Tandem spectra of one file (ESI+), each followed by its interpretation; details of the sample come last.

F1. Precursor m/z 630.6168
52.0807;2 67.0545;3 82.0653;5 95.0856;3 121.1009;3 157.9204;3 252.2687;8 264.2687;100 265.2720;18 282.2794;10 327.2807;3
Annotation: [M+H-H2O]+ of Cer 18:1;O2/24:1, C42H81NO3 (rule-based lipid annotation). It comes off at 8.0 min.
Peak assignments: 82.0653 C5H8N+; 252.2687 C17H34N+; 264.2687 C18H34N+; 282.2794 C18H36NO+

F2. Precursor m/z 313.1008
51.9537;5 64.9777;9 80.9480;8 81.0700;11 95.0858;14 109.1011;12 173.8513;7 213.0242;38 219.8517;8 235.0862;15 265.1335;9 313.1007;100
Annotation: Formula only (level 4): C17H16N2O2S, [M+H]+. It comes off at 4.5 min.
Peak assignments: 81.0700 C6H9+; 95.0858 C7H11+; 213.0242 C12H7NOS+•; 235.0862 C15H11N2O+; 265.1335 C17H17N2O+; 313.1007 precursor

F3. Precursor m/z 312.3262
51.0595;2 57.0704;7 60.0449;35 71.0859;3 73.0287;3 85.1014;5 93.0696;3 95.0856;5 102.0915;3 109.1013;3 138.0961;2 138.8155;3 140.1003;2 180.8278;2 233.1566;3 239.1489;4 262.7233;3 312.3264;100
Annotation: Ion C20H42NO+, likely [M+H]+ of C20H41NO; structure open. Estimated probability 0.92. It comes off at 7.1 min.
Structure candidates for C20H41NO [M+H]+, most likely first: N-octadecylacetamide, CCCCCCCCCCCCCCCCCCNC(C)=O: 0.19; N-octadecan-2-ylacetamide, CCCCCCCCCCCCCCCCC(C)NC(C)=O: 0.04; something else: 0.77
Peak assignments: 57.0704 C4H9+; 60.0449 C2H6NO+; 71.0859 C5H11+; 85.1014 C6H13+; 93.0696 C7H9+; 95.0856 C7H11+; 102.0915 C5H12NO+; 109.1013 C8H13+; 312.3264 precursor

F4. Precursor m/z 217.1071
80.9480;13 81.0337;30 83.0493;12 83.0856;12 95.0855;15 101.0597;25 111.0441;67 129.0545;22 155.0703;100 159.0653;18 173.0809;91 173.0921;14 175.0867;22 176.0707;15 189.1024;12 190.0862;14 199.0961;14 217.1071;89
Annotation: Composition C10H17O5+; not identified further. Estimated probability 0.94. It comes off at 1.3 min.
Structure candidates, most likely first: Lactone G (AA-DEG), O=C1CCCCC(=O)OCCOCCO1 as [M+H]+: 0.22; 6-O-ethenyl 1-O-(2-hydroxyethyl) hexanedioate, C=COC(=O)CCCCC(=O)OCCO as [M+H]+: 0.07; bis(2-hydroxyethyl) hexanedioate, O=C(CCCCC(=O)OCCO)OCCO as [M+H-H2O]+: 0.05; something else: 0.66
Peak assignments: 81.0337 C5H5O+; 83.0493 C5H7O+; 83.0856 C6H11+; 95.0855 C7H11+; 101.0597 C5H9O2+; 111.0441 C6H7O2+; 129.0545 C6H9O3+; 155.0703 C8H11O3+; 159.0653 C7H11O4+; 173.0809 C8H13O4+; 199.0961 C10H15O4+; 217.1071 precursor

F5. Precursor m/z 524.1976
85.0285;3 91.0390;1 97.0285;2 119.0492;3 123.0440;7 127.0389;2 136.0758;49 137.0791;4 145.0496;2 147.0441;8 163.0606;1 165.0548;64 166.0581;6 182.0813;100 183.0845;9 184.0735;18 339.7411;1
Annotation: Formula only (level 4): ion C21H34NO14+; adduct uncertain. It comes off at 0.3 min.
Peak assignments: 123.0440 C7H7O2+; 147.0441 C9H7O2+; 165.0548 C9H9O3+; 182.0813 C9H12NO3+; 184.0735 C9H12O4+•

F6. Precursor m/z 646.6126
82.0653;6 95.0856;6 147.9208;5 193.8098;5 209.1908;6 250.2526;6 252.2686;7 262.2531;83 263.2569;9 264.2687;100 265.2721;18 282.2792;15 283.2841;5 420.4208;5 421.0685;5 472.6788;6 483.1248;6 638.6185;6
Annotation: ceramide; Cer 42:3;O2; C42H79NO3; [M+H]+. Only the total of carbons and double bonds is known. It comes off at 7.3 min.
Peak assignments: 82.0653 C5H8N+; 95.0856 C7H11+; 209.1908 C14H25O+; 250.2526 C17H32N+; 252.2686 C17H34N+; 262.2531 C18H32N+; 264.2687 C18H34N+; 282.2792 C18H36NO+; 420.4208 C28H54NO+

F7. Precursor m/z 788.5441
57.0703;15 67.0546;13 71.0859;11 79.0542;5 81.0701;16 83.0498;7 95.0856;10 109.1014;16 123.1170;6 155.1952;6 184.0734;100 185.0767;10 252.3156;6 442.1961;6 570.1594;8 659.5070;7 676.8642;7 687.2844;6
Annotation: Ion C42H79NO10P+, likely [M+H]+ of C42H78NO10P; structure open. Class: Glycerophospholipids. Estimated probability 0.93. It comes off at 4.8 min.
Peak assignments: 57.0703 C4H9+; 67.0546 C5H7+; 71.0859 C5H11+; 79.0542 C6H7+; 81.0701 C6H9+; 83.0498 C5H7O+; 95.0856 C7H11+; 109.1014 C8H13+; 123.1170 C9H15+; 184.0734 C5H15NO4P+

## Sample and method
Organism or sample type: Homo sapiens
Instrument: Q Exactive
Run details: material: human milk
Keywords: Human milk, Breastmilk
